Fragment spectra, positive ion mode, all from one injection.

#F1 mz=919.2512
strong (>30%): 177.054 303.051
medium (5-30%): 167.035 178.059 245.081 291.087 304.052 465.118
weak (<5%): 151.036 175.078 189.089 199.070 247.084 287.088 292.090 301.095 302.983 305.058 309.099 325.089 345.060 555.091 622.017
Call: The ion is C42H47O23+. RT 119 s.

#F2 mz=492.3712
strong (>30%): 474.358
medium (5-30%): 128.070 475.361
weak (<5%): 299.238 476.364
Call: Assigned ions: 474.358 C29H48NO4+, 128.070 C6H10NO2+. C29H50NO5+; most likely C29H49NO5 as [M+H]+. No structure assigned. Likely class: Steroids and steroid derivatives. RT 155 s.

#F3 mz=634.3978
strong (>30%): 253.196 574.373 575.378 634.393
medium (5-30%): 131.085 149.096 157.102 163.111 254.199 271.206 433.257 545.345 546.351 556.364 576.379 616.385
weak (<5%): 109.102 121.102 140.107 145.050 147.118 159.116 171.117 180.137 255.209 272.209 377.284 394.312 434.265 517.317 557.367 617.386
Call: Assigned ions: 574.373 C33H52NO7+, 545.345 C32H49O7+, 433.257 C25H37O6+, 271.206 C19H27O+, 253.196 C19H25+, 149.096 C10H13O+. C35H56NO9+; most likely C35H55NO9 as [M+H]+. No structure assigned. RT 157 s.
Chance of each structure for C35H55NO9 [M+H]+: CC(=O)OC1CC(C)CNC12OC1CC3C4CC=C5CC(OC6OC(CO)C(O)C(O)C6O)CCC5(C)C4CCC3(C)C1C2C (in silico) (0.19) | something else (0.81)

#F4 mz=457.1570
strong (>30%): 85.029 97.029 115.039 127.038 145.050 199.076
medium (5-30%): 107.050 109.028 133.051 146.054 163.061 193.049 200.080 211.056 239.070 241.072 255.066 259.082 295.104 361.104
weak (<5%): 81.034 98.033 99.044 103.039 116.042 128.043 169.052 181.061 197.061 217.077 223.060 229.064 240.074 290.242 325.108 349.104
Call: The ion is C17H29O14+. RT 159 s.

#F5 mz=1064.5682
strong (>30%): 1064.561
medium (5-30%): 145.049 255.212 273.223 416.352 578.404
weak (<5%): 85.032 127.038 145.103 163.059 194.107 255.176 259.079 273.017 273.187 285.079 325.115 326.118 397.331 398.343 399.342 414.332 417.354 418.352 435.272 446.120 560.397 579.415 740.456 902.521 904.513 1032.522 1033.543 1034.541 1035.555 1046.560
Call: Formula only (level 4): ion C51H86NO22+; adduct uncertain. RT 162 s.

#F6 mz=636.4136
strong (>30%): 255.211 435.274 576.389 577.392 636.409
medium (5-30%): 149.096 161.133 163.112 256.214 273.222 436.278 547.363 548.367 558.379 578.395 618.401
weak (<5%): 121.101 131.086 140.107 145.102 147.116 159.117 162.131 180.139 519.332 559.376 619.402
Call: Fragments: 576.389 C33H54NO7+, 255.211 C19H27+. C35H58NO9+; most likely C35H57NO9 as [M+H]+. No structure assigned. RT 163 s.
Chance of each structure for C35H57NO9 [M+H]+: CC(=O)OC1CC(C)CNC12OC1CC3C4CCC5CC(OC6OC(CO)C(O)C(O)C6O)CCC5(C)C4CCC3(C)C1C2C (in silico) (0.19) | something else (0.81)

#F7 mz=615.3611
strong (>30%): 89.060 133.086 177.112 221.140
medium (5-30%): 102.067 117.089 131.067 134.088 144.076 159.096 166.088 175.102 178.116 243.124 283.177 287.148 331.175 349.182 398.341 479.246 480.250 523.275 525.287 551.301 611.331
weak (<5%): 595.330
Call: Unassigned. RT 172 s.

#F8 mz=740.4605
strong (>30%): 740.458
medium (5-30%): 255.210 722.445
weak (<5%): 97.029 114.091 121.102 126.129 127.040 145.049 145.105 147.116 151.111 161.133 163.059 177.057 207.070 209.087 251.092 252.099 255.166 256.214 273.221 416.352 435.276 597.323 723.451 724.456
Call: C39H66NO12+; most likely C39H65NO12 as [M+H]+. No structure assigned. RT 174 s.
Chance of each structure for C39H65NO12 [M+H]+: gamma-Tomatine, CC1CCC2(NC1)OC1CC3C4CCC5CC(OC6OC(CO)C(OC7OC(CO)C(O)C(O)C7O)C(O)C6O)CCC5(C)C4CCC3(C)C1C2C (0.30) | CC1CCC2(NC1)OC1CC3C4CCC5CC(OC6OC(CO)C(O)C(O)C6OC6OC(CO)C(O)C(O)C6O)CCC5(C)C4CCC3(C)C1C2C (in silico) (0.04) | something else (0.66)

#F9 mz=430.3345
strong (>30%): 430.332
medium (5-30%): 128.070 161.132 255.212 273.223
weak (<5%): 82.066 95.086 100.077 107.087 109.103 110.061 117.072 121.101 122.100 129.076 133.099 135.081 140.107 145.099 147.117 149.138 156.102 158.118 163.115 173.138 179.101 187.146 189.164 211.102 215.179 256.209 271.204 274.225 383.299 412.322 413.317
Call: The ion is C27H44NO3+. RT 182 s.

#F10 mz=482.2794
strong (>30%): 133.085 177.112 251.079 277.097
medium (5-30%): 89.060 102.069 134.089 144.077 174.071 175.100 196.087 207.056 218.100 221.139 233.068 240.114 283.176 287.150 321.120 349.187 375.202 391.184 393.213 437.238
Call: No annotation. RT 185 s.

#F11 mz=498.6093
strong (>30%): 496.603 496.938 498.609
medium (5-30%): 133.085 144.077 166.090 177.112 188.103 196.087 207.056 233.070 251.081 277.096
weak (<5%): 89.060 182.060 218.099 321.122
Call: Unassigned. RT 186 s.

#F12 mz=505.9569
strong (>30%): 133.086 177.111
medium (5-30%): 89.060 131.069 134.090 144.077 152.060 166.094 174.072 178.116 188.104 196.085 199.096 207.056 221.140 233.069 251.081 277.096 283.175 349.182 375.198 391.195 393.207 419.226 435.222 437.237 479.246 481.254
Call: No annotation. RT 189 s.

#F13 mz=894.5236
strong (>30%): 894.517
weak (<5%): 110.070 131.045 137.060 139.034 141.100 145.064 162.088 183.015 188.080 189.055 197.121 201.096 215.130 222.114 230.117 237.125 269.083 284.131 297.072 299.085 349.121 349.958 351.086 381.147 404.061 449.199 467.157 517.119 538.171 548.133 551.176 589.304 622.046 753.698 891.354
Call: No annotation. RT 208 s.

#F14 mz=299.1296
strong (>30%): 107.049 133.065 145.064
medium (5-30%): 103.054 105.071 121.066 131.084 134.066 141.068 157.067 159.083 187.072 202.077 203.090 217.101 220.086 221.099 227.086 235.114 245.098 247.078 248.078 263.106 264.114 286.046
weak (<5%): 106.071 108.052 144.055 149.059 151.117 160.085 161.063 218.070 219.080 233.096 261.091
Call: Tentative: Enterolactone (C18H18O4, [M+H]+), O=C1OCC(Cc2cccc(O)c2)C1Cc1cccc(O)c1, or a close isomer. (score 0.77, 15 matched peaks). RT 211 s.

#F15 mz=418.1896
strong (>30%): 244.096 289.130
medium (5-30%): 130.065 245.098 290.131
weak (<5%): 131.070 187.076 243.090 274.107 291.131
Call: Unknown. RT 240 s.

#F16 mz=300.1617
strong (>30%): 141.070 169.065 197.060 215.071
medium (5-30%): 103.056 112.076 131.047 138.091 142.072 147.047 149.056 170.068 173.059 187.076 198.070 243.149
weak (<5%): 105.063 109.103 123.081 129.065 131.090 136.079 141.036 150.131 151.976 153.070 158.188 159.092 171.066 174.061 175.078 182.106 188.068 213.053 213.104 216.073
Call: The ion is C18H22NO3+. RT 240 s.

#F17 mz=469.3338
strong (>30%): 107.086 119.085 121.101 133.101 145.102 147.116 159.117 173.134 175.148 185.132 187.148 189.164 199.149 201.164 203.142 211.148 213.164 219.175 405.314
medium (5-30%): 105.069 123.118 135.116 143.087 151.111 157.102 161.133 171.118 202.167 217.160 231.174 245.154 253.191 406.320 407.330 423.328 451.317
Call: Assigned ions: 213.164 C16H21+, 201.164 C15H21+, 199.149 C15H19+, 187.148 C14H19+. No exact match. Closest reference: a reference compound, C=C(C)C1CCC2(C(=O)O)CCC3(C)C(CCC4C5(C)CCC(=O)C(C)(C)C5C(O)CC43C)C12 ([M+H]+ 471.3469), shifted by -2.0157 (-H2). That gives C30H44O4 ([M+H]+). Probably two fewer hydrogens (one more ring or double bond); the site is not known. The formula is firmer than the structure. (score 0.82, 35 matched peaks). RT 249 s.

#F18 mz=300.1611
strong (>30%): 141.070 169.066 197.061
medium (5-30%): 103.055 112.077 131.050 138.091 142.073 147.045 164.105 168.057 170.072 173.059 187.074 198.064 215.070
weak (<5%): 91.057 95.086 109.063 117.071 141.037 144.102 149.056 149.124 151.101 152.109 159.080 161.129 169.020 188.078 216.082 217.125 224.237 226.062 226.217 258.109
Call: Fragment formulas: 215.070 C13H11O3+, 169.066 C12H9O+, 141.070 C11H9+, 131.050 C9H7O+. The ion is C18H22NO3+. RT 270 s.

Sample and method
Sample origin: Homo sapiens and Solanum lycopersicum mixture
Instrument: maXis
Sample metadata: serum percent: 0; material: mixture of human serum (NIST SRM 1950), human fecal extracts and tomato seedling extract; extract: 70/30 methanol/water, SPE Oasis HLB
Dataset: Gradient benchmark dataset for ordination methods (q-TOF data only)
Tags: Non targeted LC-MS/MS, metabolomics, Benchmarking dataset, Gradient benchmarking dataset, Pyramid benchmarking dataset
